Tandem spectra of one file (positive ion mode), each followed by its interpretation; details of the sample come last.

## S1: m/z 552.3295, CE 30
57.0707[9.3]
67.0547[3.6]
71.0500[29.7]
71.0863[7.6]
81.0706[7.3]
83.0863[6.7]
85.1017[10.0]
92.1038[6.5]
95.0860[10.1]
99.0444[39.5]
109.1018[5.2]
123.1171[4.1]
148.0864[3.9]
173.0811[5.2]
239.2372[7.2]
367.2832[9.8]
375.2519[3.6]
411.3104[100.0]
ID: The ion is C26H51NO9P+. Likely class: Glycerophospholipids. Estimated probability 0.97. Elutes at 1.8 min.
Fragment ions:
- 57.0707 C4H9+
- 71.0500 C4H7O+
- 71.0863 C5H11+
- 81.0706 C6H9+
- 83.0863 C6H11+
- 85.1017 C6H13+
- 95.0860 C7H11+
- 99.0444 C5H7O2+
- 109.1018 C8H13+
- 123.1171 C9H15+
- 173.0811 C8H13O4+
- 239.2372 C16H31O+
- 411.3104 C24H43O5+

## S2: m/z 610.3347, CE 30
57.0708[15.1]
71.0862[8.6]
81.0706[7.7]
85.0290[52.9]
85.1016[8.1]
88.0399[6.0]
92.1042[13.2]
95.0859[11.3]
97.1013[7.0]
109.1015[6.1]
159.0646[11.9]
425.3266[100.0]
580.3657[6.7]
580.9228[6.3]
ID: The ion is C28H53NO11P+. Likely class: Glycerophospholipids. Estimated probability 0.98. Elutes at 1.8 min.
Fragment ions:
- 57.0708 C4H9+
- 71.0862 C5H11+
- 81.0706 C6H9+
- 85.0290 C4H5O2+
- 85.1016 C6H13+
- 88.0399 C3H6NO2+
- 95.0859 C7H11+
- 97.1013 C7H13+
- 109.1015 C8H13+
- 425.3266 C25H45O5+

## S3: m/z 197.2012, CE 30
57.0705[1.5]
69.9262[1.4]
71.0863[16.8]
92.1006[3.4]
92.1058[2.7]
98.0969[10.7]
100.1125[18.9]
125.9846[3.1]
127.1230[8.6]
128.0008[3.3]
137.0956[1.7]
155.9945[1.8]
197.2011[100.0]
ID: The ion is C12H25N2+. Estimated probability 0.99. Elutes at 1.8 min.
Fragment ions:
- 57.0705 C4H9+
- 71.0863 C5H11+
- 98.0969 C6H12N+ loss of C6H13N
- 100.1125 C6H14N+ loss of C6H11N
- 127.1230 C7H15N2+ loss of C5H10
- 197.2011 C12H25N2+ precursor

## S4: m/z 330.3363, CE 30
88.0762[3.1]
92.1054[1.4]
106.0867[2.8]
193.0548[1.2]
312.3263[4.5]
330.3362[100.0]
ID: The ion is C20H44NO2+. Estimated probability 1.00. Elutes at 1.8 min.
Candidates, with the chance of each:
- eicosanoate, CCCCCCCCCCCCCCCCCCCC(=O)O as [M+NH4]+, p=0.30
- 2-[hexadecyl(2-hydroxyethyl)amino]ethanol, CCCCCCCCCCCCCCCCN(CCO)CCO as [M+H]+, p=0.06
- something else, p=0.64
Fragment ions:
- 88.0762 C4H10NO+
- 106.0867 C4H12NO2+
- 312.3263 C20H42NO+ loss of H2O
- 330.3362 C20H44NO2+ precursor

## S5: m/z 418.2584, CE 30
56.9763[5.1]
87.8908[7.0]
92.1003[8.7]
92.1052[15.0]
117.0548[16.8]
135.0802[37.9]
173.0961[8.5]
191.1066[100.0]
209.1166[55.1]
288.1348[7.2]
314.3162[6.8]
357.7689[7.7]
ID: The ion is C24H36NO5+. Another ion of the same compound would help confirm this. Estimated probability 0.95. Elutes at 1.8 min.
Fragment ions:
- 117.0548 C5H9O3+
- 135.0802 C9H11O+
- 173.0961 C12H13O+
- 191.1066 C12H15O2+

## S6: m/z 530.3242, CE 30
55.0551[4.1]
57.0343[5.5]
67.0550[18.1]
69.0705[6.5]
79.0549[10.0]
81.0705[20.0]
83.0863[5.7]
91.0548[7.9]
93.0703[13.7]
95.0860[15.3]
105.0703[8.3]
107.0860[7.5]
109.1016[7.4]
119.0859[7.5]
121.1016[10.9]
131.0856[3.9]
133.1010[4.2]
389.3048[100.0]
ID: Lipid: LPE 22:4 (C27H48NO7P, [M+H]+). Elutes at 1.8 min.
Fragment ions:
- 55.0551 C4H7+
- 57.0343 C3H5O+
- 67.0550 C5H7+
- 69.0705 C5H9+
- 79.0549 C6H7+
- 81.0705 C6H9+
- 83.0863 C6H11+
- 91.0548 C7H7+
- 93.0703 C7H9+
- 95.0860 C7H11+
- 105.0703 C8H9+
- 107.0860 C8H11+
- 109.1016 C8H13+
- 119.0859 C9H11+
- 121.1016 C9H13+
- 133.1010 C10H13+

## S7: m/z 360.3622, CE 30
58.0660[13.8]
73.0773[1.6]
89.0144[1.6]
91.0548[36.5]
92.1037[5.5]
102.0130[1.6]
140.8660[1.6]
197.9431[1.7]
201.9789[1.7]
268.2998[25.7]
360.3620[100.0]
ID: [M]+ of C25H46N: Cetalkonium, CCCCCCCCCCCCCCCC[N+](C)(C)Cc1ccccc1, or an isomer much like it. Likely class: Benzene and substituted derivatives. Estimated probability 0.96. Elutes at 1.8 min.
Candidates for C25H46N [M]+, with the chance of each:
- Cetalkonium, CCCCCCCCCCCCCCCC[N+](C)(C)Cc1ccccc1, p=0.96
- something else, p=0.04
Fragment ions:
- 58.0660 C3H8N+
- 91.0548 C7H7+
- 268.2998 C18H38N+ loss of C7H8
- 360.3620 C25H46N+ precursor

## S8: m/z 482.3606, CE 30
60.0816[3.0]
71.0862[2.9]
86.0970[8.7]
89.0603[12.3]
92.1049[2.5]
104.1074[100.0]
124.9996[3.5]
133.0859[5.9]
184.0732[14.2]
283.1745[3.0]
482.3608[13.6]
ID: [M+H]+ of LPC O-16:0, C24H52NO6P; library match, given at the level the spectrum supports. The spectrum gives chain length, not branching or attachment site. (ether lysophosphatidylcholine). Elutes at 1.8 min.
Fragment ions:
- 60.0816 C3H10N+
- 71.0862 C5H11+
- 86.0970 C5H12N+
- 104.1074 C5H14NO+
- 124.9996 C2H6O4P+
- 184.0732 C5H15NO4P+
- 482.3608 C24H53NO6P+ precursor

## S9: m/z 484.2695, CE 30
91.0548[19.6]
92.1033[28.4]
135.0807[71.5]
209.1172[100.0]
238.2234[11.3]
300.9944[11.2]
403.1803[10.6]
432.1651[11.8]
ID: Ion C28H38NO6+, likely [M+NH4]+ of C28H34O6; structure open. Likely class: Benzene and substituted derivatives. Estimated probability 0.96. Elutes at 1.9 min.
Candidates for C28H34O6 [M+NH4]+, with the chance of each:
- CC(C)(c1ccc(OCC(O)CO)cc1)c1ccc(OCC(O)COCc2ccccc2)cc1 (in silico), p=0.22
- something else, p=0.78
Fragment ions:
- 91.0548 C7H7+
- 135.0807 C9H11O+
- 209.1172 C12H17O3+

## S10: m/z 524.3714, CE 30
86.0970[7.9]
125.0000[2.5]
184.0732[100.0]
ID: The ion is C26H55NO7P+. Likely class: Glycerophospholipids. Estimated probability 1.00. Elutes at 1.9 min.
Fragment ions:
- 86.0970 C5H12N+
- 184.0732 C5H15NO4P+

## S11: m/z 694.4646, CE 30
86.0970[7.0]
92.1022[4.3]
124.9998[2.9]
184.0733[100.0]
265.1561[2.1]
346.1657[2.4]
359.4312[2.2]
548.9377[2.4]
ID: [M]+ of PC 27:1;O2, C35H69NO10P. Estimated probability 0.91. Elutes at 1.9 min.
Fragment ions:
- 86.0970 C5H12N+
- 184.0733 C5H15NO4P+

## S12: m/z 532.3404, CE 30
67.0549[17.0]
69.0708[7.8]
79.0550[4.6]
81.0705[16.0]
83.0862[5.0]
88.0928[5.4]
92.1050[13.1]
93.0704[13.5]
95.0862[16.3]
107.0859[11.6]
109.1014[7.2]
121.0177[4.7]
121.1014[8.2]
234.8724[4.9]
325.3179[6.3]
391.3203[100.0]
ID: Fragments are those of a lysophosphatidylethanolamine. Mass fits LPE 22:3, C27H50NO7P, as [M+H]+. Elutes at 2.0 min.
Fragment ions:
- 67.0549 C5H7+
- 69.0708 C5H9+
- 79.0550 C6H7+
- 81.0705 C6H9+
- 83.0862 C6H11+
- 93.0704 C7H9+
- 95.0862 C7H11+
- 107.0859 C8H11+
- 109.1014 C8H13+
- 121.1014 C9H13+

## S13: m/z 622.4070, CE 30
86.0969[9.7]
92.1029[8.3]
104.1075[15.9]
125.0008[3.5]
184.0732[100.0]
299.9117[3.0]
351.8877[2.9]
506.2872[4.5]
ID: The ion is C31H61NO9P+. Likely class: Glycerophospholipids. Estimated probability 0.99. Elutes at 2.0 min.
Fragment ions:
- 86.0969 C5H12N+
- 104.1075 C5H14NO+
- 184.0732 C5H15NO4P+

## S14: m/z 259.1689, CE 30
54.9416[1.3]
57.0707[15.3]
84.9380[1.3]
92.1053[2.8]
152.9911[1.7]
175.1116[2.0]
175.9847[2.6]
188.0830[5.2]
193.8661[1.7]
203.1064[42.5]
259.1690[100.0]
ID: The ion is C17H23O2+. Possibly formed in the source. Estimated probability 0.99. Elutes at 2.0 min.
Fragment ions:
- 57.0707 C4H9+
- 175.1116 C12H15O+ loss of C5H8O
- 188.0830 C12H12O2+•
- 203.1064 C13H15O2+ loss of C4H8
- 259.1690 C17H23O2+ precursor

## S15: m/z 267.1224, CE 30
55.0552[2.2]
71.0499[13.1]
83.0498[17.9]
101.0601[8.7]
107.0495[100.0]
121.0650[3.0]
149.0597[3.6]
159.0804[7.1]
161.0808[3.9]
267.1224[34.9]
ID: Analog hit: Phomopsolid B | CC=C(C)C(=O)OC1C=CC(=O)OC1C=CC(O)C(C)O | [M+H-H2O]+ | delta -12.0000 | -C. 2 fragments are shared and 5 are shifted. That gives C14H19O5+. The formula is firmer than the structure. Elutes at 2.0 min.
Fragment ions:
- 55.0552 C4H7+
- 71.0499 C4H7O+
- 83.0498 C5H7O+
- 101.0601 C5H9O2+
- 107.0495 C7H7O+
- 121.0650 C8H9O+
- 149.0597 C9H9O2+
- 267.1224 C14H19O5+ precursor

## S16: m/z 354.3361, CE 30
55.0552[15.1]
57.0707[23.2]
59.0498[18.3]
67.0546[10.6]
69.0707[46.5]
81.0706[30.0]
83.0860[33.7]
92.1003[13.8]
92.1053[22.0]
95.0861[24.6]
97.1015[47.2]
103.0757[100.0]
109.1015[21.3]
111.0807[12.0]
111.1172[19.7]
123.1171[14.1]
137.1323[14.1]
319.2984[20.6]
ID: The ion is C22H44NO2+. Estimated probability 0.99. Elutes at 2.0 min.
Fragment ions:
- 55.0552 C4H7+
- 57.0707 C4H9+
- 59.0498 C3H7O+
- 67.0546 C5H7+
- 69.0707 C5H9+
- 81.0706 C6H9+
- 83.0860 C6H11+
- 95.0861 C7H11+
- 97.1015 C7H13+
- 103.0757 C5H11O2+
- 109.1015 C8H13+
- 111.0807 C7H11O+
- 111.1172 C8H15+
- 123.1171 C9H15+
- 137.1323 C10H17+

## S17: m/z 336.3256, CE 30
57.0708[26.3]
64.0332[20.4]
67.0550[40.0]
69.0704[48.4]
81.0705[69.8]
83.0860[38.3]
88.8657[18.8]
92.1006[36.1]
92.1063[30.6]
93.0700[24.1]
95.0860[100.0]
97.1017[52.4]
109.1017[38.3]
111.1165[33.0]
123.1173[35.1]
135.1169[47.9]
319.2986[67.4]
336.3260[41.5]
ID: The ion is C22H42NO+. Estimated probability 0.96. Elutes at 2.1 min.
Fragment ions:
- 57.0708 C4H9+
- 67.0550 C5H7+
- 69.0704 C5H9+
- 81.0705 C6H9+
- 83.0860 C6H11+
- 93.0700 C7H9+
- 95.0860 C7H11+
- 97.1017 C7H13+
- 109.1017 C8H13+
- 111.1165 C8H15+
- 123.1173 C9H15+
- 135.1169 C10H15+
- 336.3260 C22H42NO+ precursor

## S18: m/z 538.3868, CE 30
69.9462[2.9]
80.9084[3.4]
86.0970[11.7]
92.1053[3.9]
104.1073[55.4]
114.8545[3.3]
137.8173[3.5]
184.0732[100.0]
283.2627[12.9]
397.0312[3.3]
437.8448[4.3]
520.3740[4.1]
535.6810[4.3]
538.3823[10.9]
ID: Lipid: LPC 19:0 (C27H56NO7P, [M+H]+). The spectrum gives chain length, not branching or attachment site. Elutes at 2.1 min.
Fragment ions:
- 86.0970 C5H12N+
- 104.1073 C5H14NO+
- 184.0732 C5H15NO4P+
- 538.3823 C27H57NO7P+ precursor

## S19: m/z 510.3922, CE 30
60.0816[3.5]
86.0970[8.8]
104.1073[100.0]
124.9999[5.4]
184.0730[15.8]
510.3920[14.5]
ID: C26H56NO6P, seen as [M+H]+: LPC O-18:0. (ether lysophosphatidylcholine). Elutes at 2.1 min.
Fragment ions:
- 60.0816 C3H10N+
- 86.0970 C5H12N+
- 104.1073 C5H14NO+
- 124.9999 C2H6O4P+
- 184.0730 C5H15NO4P+
- 510.3920 C26H57NO6P+ precursor

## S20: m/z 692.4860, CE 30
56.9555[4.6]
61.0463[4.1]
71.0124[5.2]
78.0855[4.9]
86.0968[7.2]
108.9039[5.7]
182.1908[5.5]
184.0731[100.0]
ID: The ion is C36H71NO9P+. Likely class: Glycerophospholipids. Estimated probability 0.92. Elutes at 2.2 min.
Fragment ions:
- 71.0124 C3H3O2+
- 86.0968 C5H12N+
- 182.1908 C12H24N+
- 184.0731 C5H15NO4P+

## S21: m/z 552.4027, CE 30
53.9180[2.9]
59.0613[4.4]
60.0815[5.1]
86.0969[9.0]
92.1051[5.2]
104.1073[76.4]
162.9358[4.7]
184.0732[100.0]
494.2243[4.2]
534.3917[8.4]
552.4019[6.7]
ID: [M+H]+ of LPC 20:0, C28H58NO7P (rule-based lipid annotation). Branching and the place of the chain on the backbone are not determined. Elutes at 2.3 min.
Fragment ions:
- 60.0815 C3H10N+
- 86.0969 C5H12N+
- 104.1073 C5H14NO+
- 184.0732 C5H15NO4P+
- 534.3917 C28H57NO6P+ loss of H2O
- 552.4019 C28H59NO7P+ precursor

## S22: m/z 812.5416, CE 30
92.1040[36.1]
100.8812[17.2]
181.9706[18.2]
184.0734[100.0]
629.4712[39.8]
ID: The ion is C42H80NNaO10P+. Likely class: Glycerophospholipids. Another ion of the same compound would help confirm this. Estimated probability 0.92. Elutes at 2.3 min.
Fragment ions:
- 181.9706 C4HNNaO6+

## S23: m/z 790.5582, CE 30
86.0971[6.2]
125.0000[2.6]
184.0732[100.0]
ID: Ion C42H81NO10P+, likely [M+H]+ of C42H80NO10P; structure open. Likely class: Glycerophospholipids. Estimated probability 0.94. Elutes at 2.3 min.
Fragment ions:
- 86.0971 C5H12N+
- 184.0732 C5H15NO4P+

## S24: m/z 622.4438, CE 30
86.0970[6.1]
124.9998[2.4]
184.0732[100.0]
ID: Fragments are those of a phosphatidylcholine. Mass fits PC 24:0, C32H64NO8P, as [M+H]+. Elutes at 2.4 min.
Fragment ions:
- 86.0970 C5H12N+
- 184.0732 C5H15NO4P+

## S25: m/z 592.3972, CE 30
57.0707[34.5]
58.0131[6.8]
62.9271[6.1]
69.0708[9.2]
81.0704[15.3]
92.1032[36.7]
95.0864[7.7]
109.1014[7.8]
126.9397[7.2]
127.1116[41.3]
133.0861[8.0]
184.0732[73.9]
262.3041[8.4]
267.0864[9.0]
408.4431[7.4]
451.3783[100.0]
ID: The ion is C30H59NO8P+. Likely class: Glycerophospholipids. Estimated probability 1.00. Elutes at 2.4 min.
Fragment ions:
- 57.0707 C4H9+
- 69.0708 C5H9+
- 81.0704 C6H9+
- 95.0864 C7H11+
- 109.1014 C8H13+
- 127.1116 C8H15O+
- 184.0732 C5H15NO4P+
- 451.3783 C28H51O4+

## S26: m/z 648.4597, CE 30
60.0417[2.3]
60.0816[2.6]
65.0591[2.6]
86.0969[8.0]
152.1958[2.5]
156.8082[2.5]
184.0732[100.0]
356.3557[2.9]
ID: Lipid: PC 26:1 (C34H66NO8P, [M+H]+). Elutes at 2.4 min.
Fragment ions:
- 86.0969 C5H12N+
- 184.0732 C5H15NO4P+

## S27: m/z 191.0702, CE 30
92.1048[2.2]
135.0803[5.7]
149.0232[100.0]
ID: The ion is C11H11O3+. Estimated probability 0.99. Elutes at 2.4 min.
Candidates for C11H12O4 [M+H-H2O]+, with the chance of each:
- 2-propoxycarbonylbenzoic acid, CCCOC(=O)c1ccccc1C(=O)O, p=0.24
- something else, p=0.76
Fragment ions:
- 135.0803 C9H11O+ loss of C2O2
- 149.0232 C8H5O3+ loss of C3H6

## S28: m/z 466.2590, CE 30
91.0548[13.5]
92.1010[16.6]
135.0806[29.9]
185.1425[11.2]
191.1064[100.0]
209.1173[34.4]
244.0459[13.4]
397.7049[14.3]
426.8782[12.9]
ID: Ion C28H36NO5+, likely [M+NH4]+ of C28H32O5; structure open. Likely class: Benzene and substituted derivatives. Estimated probability 0.91. Elutes at 2.4 min.
Candidates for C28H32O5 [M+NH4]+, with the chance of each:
- CC(C)(c1ccc(OCC(O)COCc2ccccc2)cc1)c1ccc(OCC2CO2)cc1 (in silico), p=0.19
- something else, p=0.81
Fragment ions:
- 91.0548 C7H7+
- 135.0806 C9H11O+
- 191.1064 C12H15O2+
- 209.1173 C12H17O3+

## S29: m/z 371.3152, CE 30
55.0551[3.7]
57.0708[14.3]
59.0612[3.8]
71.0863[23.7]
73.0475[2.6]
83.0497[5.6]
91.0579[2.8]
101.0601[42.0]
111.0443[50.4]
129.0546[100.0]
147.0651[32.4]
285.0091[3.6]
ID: Neutral formula C22H42O4 ([M+H]+); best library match Di(2-ethylhexyl) adipate, SMILES CCCCC(CC)COC(=O)CCCCC(=O)OCC(CC)CCCC. Class: Lipids and lipid-like molecules > Fatty Acyls. Elutes at 2.5 min.
Fragment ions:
- 55.0551 C4H7+
- 57.0708 C4H9+ (*CCCC)
- 71.0863 C5H11+
- 83.0497 C5H7O+
- 101.0601 C5H9O2+
- 111.0443 C6H7O2+
- 129.0546 C6H9O3+
- 147.0651 C6H11O4+

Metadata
Organism: Homo sapiens
Acquired on: Thermo Q Exactive Orbitrap
Material: cultured CD34+-derived reticulocytes
Method: lipidomics, positive mode
Extract: MeOH:MeCN:H2O (5:3:2)
Project: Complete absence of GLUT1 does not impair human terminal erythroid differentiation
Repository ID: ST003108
